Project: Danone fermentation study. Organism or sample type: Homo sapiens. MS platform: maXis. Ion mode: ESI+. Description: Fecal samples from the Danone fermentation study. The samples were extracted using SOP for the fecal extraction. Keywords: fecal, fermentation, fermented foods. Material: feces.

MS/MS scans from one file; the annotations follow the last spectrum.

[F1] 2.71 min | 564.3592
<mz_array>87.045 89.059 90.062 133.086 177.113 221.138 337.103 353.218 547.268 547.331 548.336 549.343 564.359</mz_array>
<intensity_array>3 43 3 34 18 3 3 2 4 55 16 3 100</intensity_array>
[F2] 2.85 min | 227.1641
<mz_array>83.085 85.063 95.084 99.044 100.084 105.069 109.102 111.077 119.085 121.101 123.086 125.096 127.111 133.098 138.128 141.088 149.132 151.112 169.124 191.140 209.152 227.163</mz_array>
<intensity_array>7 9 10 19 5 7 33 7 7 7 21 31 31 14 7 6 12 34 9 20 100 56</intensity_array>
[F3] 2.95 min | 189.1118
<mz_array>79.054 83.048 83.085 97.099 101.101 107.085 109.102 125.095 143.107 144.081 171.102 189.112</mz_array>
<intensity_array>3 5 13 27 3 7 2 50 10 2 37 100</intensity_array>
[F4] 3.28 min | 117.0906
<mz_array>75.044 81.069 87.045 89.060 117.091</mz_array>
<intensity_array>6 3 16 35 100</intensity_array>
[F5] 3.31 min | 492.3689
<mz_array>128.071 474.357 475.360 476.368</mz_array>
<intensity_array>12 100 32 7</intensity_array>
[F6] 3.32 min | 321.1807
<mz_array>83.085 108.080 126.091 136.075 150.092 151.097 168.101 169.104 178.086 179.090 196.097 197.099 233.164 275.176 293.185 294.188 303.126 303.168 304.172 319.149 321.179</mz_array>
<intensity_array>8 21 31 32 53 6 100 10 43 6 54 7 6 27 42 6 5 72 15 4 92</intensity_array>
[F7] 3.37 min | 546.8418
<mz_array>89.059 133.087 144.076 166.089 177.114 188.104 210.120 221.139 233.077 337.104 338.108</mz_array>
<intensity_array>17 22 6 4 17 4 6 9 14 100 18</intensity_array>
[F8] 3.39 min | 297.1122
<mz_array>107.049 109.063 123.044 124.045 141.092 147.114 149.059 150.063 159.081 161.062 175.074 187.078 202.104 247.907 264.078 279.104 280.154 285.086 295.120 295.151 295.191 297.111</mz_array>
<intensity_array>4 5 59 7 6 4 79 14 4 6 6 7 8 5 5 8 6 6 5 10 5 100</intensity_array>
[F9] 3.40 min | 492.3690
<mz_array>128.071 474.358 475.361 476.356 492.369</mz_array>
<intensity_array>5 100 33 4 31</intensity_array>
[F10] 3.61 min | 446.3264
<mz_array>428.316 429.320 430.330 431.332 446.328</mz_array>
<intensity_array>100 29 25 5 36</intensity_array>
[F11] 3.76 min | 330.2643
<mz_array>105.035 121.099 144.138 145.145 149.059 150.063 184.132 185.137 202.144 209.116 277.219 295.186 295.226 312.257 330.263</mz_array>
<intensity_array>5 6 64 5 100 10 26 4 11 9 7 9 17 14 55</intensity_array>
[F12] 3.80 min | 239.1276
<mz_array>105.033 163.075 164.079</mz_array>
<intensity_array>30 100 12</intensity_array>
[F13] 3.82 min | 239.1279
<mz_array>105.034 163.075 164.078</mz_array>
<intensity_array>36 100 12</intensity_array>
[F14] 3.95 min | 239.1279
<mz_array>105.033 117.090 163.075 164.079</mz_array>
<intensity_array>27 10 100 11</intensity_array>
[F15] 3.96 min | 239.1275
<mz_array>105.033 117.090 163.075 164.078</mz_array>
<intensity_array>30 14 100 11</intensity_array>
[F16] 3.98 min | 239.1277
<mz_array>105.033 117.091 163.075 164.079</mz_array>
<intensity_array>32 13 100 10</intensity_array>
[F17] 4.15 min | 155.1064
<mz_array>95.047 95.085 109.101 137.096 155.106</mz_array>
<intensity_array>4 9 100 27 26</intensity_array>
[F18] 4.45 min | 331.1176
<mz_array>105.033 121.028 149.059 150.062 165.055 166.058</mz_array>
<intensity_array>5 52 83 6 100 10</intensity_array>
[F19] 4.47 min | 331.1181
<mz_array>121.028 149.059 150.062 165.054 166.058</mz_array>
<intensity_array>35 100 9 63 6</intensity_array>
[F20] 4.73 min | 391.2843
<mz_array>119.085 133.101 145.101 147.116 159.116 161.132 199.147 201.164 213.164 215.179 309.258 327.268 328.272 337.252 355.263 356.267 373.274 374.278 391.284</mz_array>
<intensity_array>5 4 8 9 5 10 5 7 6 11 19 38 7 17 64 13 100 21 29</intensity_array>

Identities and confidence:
F1 (564.3592): dodecaethylene glycol, OCCOCCOCCOCCOCCOCCOCCOCCOCCOCCOCCOCCO; C24H50O13, [M+NH4]+. No standard was run.
Candidates for C24H50O13 [M+NH4]+, with the chance of each: dodecaethylene glycol, OCCOCCOCCOCCOCCOCCOCCOCCOCCOCCOCCOCCO, p=0.96 | other, p=0.04
Peaks: 87.045 C4H7O2+ | 89.059 C4H9O2+ (*CCOCCO) | 133.086 C6H13O3+ (*CCOCCOCCO) | 177.113 C8H17O4+ (*CCOCCOCCOCCO) | 221.138 C10H21O5+ (*CCOCCOCCOCCOCCO) | 547.331 C24H51O13+ loss of NH3 | 564.359 precursor
F2 (227.1641): C13H23O3+; most likely C13H22O3 as [M+H]+. No structure assigned. Estimated probability 0.90.
Peaks: 83.085 C6H11+ | 95.084 C7H11+ | 99.044 C5H7O2+ | 105.069 C8H9+ | 109.102 C8H13+ | 119.085 C9H11+ | 121.101 C9H13+ | 125.096 C8H13O+ | 127.111 C8H15O+ | 149.132 C11H17+ loss of C2H6O3 | 151.112 C10H15O+ loss of C3H8O2 | 209.152 C13H21O2+ loss of H2O | 227.163 precursor
F3 (189.1118): [M+H]+ of Azelaic acid (C9H16O4); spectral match. C(CCCCC(=O)O)CCC(=O)O Lipid shorthand: FA 9:1;O2.
Peaks: 83.085 C6H11+ | 107.085 C8H11+ loss of CH6O4 | 125.095 C8H13O+ loss of CH2O2 + H2O | 143.107 C8H15O2+ loss of CH2O2 | 171.102 C9H15O3+ loss of H2O | 189.112 precursor
F4 (117.0906): C6H13O2+; most likely C6H12O2 as [M+H]+. No structure assigned. Estimated probability 0.99.
Candidates for C6H12O2 [M+H]+, with the chance of each: hexanoate, CCCCCC(=O)O, p=0.37 | 4-Methylvaleric acid, CC(C)CCC(=O)O, p=0.07 | 2-Methylvaleric Acid, CCCC(C)C(=O)O, p=0.04 | 2,2-dimethylbutyric acid, CCC(C)(C)C(=O)O, p=0.03 | 2-ethylbutyric acid, CCC(CC)C(=O)O, p=0.03 | other, p=0.46
Peaks: 75.044 C3H7O2+ loss of C3H6 | 81.069 C6H9+ loss of 2 H2O | 87.045 C4H7O2+ loss of C2H6 | 89.060 C4H9O2+ loss of C2H4 | 117.091 precursor
F5 (492.3689): C29H50NO5+; most likely C29H49NO5 as [M+H]+. No structure assigned.
Peaks: 128.071 C6H10NO2+ | 474.357 C29H48NO4+ loss of H2O
F6 (321.1807): C17H25N2O4+; most likely C17H24N2O4 as [M+H]+. No structure assigned. Estimated probability 0.91.
Peaks: 83.085 C6H11+ | 108.080 C7H10N+ | 126.091 C7H12NO+ | 136.075 C8H10NO+ | 168.101 C9H14NO2+ | 178.086 C10H12NO2+ | 196.097 C10H14NO3+ | 233.164 C14H21N2O+ loss of C3H4O3 | 293.185 C16H25N2O3+ loss of CO | 321.179 precursor
F7 (546.8418): Unknown.
F8 (297.1122): The ion is C18H17O4+.
Peaks: 107.049 C7H7O+ | 123.044 C7H7O2+ | 149.059 C9H9O2+ | 175.074 C11H11O2+ | 297.111 precursor
F9 (492.3690): C29H50NO5+; most likely C29H49NO5 as [M+H]+. No structure assigned.
Peaks: 128.071 C6H10NO2+ | 474.358 C29H48NO4+ loss of H2O | 492.369 precursor
F10 (446.3264): The ion is C27H44NO4+. Estimated probability 0.99.
Peaks: 428.316 C27H42NO3+ loss of H2O | 446.328 precursor
F11 (330.2643): The ion is C18H36NO4+. Estimated probability 0.96.
Peaks: 144.138 C8H18NO+ | 149.059 C9H9O2+ | 184.132 C10H18NO2+ | 295.226 C18H31O3+ loss of H2O + NH3 | 330.263 precursor
F12 (239.1276): C13H19O4+; most likely C13H18O4 as [M+H]+. No structure assigned. Estimated probability 1.00.
Candidates for C13H18O4 [M+H]+, with the chance of each: 1-(2-hydroxypropoxy)propan-2-yl benzoate, CC(O)COCC(C)OC(=O)c1ccccc1, p=0.30 | 3-(3-hydroxypropoxy)propyl benzoate, O=C(OCCCOCCCO)c1ccccc1, p=0.12 | 2-(2-hydroxypropoxy)propyl benzoate, CC(O)COC(C)COC(=O)c1ccccc1, p=0.06 | 1-(1-hydroxypropan-2-yloxy)propan-2-yl benzoate, CC(CO)OCC(C)OC(=O)c1ccccc1, p=0.06 | 2-(1-hydroxypropan-2-yloxy)propyl benzoate, CC(CO)OC(C)COC(=O)c1ccccc1, p=0.03 | other, p=0.43
Peaks: 105.033 C7H5O+ | 163.075 C10H11O2+ loss of C3H8O2
F13 (239.1279): C13H19O4+; most likely C13H18O4 as [M+H]+. No structure assigned.
Candidates for C13H18O4 [M+H]+, with the chance of each: 1-(2-hydroxypropoxy)propan-2-yl benzoate, CC(O)COCC(C)OC(=O)c1ccccc1, p=0.30 | 3-(3-hydroxypropoxy)propyl benzoate, O=C(OCCCOCCCO)c1ccccc1, p=0.12 | 2-(2-hydroxypropoxy)propyl benzoate, CC(O)COC(C)COC(=O)c1ccccc1, p=0.06 | 1-(1-hydroxypropan-2-yloxy)propan-2-yl benzoate, CC(CO)OCC(C)OC(=O)c1ccccc1, p=0.06 | 2-(1-hydroxypropan-2-yloxy)propyl benzoate, CC(CO)OC(C)COC(=O)c1ccccc1, p=0.03 | other, p=0.43
Peaks: 105.034 C7H5O+ | 163.075 C10H11O2+ loss of C3H8O2
F14 (239.1279): C13H19O4+; most likely C13H18O4 as [M+H]+. No structure assigned. Estimated probability 1.00.
Candidates for C13H18O4 [M+H]+, with the chance of each: 1-(2-hydroxypropoxy)propan-2-yl benzoate, CC(O)COCC(C)OC(=O)c1ccccc1, p=0.30 | 3-(3-hydroxypropoxy)propyl benzoate, O=C(OCCCOCCCO)c1ccccc1, p=0.12 | 2-(2-hydroxypropoxy)propyl benzoate, CC(O)COC(C)COC(=O)c1ccccc1, p=0.06 | 1-(1-hydroxypropan-2-yloxy)propan-2-yl benzoate, CC(CO)OCC(C)OC(=O)c1ccccc1, p=0.06 | 2-(1-hydroxypropan-2-yloxy)propyl benzoate, CC(CO)OC(C)COC(=O)c1ccccc1, p=0.03 | other, p=0.43
Peaks: 105.033 C7H5O+ | 117.090 C6H13O2+ | 163.075 C10H11O2+ loss of C3H8O2
F15 (239.1275): C13H19O4+; most likely C13H18O4 as [M+H]+. No structure assigned.
Candidates for C13H18O4 [M+H]+, with the chance of each: 1-(2-hydroxypropoxy)propan-2-yl benzoate, CC(O)COCC(C)OC(=O)c1ccccc1, p=0.30 | 3-(3-hydroxypropoxy)propyl benzoate, O=C(OCCCOCCCO)c1ccccc1, p=0.12 | 2-(2-hydroxypropoxy)propyl benzoate, CC(O)COC(C)COC(=O)c1ccccc1, p=0.06 | 1-(1-hydroxypropan-2-yloxy)propan-2-yl benzoate, CC(CO)OCC(C)OC(=O)c1ccccc1, p=0.06 | 2-(1-hydroxypropan-2-yloxy)propyl benzoate, CC(CO)OC(C)COC(=O)c1ccccc1, p=0.03 | other, p=0.43
Peaks: 105.033 C7H5O+ | 117.090 C6H13O2+ | 163.075 C10H11O2+ loss of C3H8O2
F16 (239.1277): C13H19O4+; most likely C13H18O4 as [M+H]+. No structure assigned.
Candidates for C13H18O4 [M+H]+, with the chance of each: 1-(2-hydroxypropoxy)propan-2-yl benzoate, CC(O)COCC(C)OC(=O)c1ccccc1, p=0.30 | 3-(3-hydroxypropoxy)propyl benzoate, O=C(OCCCOCCCO)c1ccccc1, p=0.12 | 2-(2-hydroxypropoxy)propyl benzoate, CC(O)COC(C)COC(=O)c1ccccc1, p=0.06 | 1-(1-hydroxypropan-2-yloxy)propan-2-yl benzoate, CC(CO)OCC(C)OC(=O)c1ccccc1, p=0.06 | 2-(1-hydroxypropan-2-yloxy)propyl benzoate, CC(CO)OC(C)COC(=O)c1ccccc1, p=0.03 | other, p=0.43
Peaks: 105.033 C7H5O+ | 117.091 C6H13O2+ | 163.075 C10H11O2+ loss of C3H8O2
F17 (155.1064): C9H15O2+; most likely C9H14O2 as [M+H]+. No structure assigned. Estimated probability 0.98.
Candidates for C9H14O2 [M+H]+, with the chance of each: 2-nonen-4-olide, CCCCCC1C=CC(=O)O1, p=0.43 | 2-butan-2-yl-2,3-dihydropyran-6-one, CCC(C)C1CC=CC(=O)O1, p=0.05 | 2-butyl-3-methyl-2H-furan-5-one, CCCCC1OC(=O)C=C1C, p=0.03 | other, p=0.49
Peaks: 95.085 C7H11+ loss of C2H4O2 | 109.101 C8H13+ loss of CH2O2 | 137.096 C9H13O+ loss of H2O | 155.106 precursor
F18 (331.1176): The ion is C18H19O6+. Estimated probability 0.98.
Peaks: 105.033 C7H5O+ | 121.028 C7H5O2+ | 149.059 C9H9O2+ | 165.055 C9H9O3+
F19 (331.1181): C18H19O6+; most likely C18H18O6 as [M+H]+. No structure assigned. Class: Benzene and substituted derivatives.
Candidates for C18H18O6 [M+H]+, with the chance of each: O=C(OCCOCCOC(=O)c1ccc(O)cc1)c1ccccc1 (in silico), p=0.15 | O=C(OCCOCCOC(=O)c1ccccc1O)c1ccccc1 (in silico), p=0.03 | other, p=0.82
Peaks: 121.028 C7H5O2+ | 149.059 C9H9O2+ | 165.054 C9H9O3+
F20 (391.2843): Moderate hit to 12-Ketolithocholic acid, CC(CCC(=O)O)C1CCC2C3CCC4CC(O)CCC4(C)C3CC(=O)C12C; C24H38O4 as [M+H]+. The formula is firmer than the structure.
Peaks: 119.085 C9H11+ | 133.101 C10H13+ | 145.101 C11H13+ | 147.116 C11H15+ | 159.116 C12H15+ | 161.132 C12H17+ | 199.147 C15H19+ | 201.164 C15H21+ | 213.164 C16H21+ | 215.179 C16H23+ | 309.258 C23H33+ loss of CH6O4 | 327.268 C23H35O+ loss of CH2O2 + H2O | 337.252 C24H33O+ loss of 3 H2O | 355.263 C24H35O2+ loss of 2 H2O | 373.274 C24H37O3+ loss of H2O | 391.284 precursor
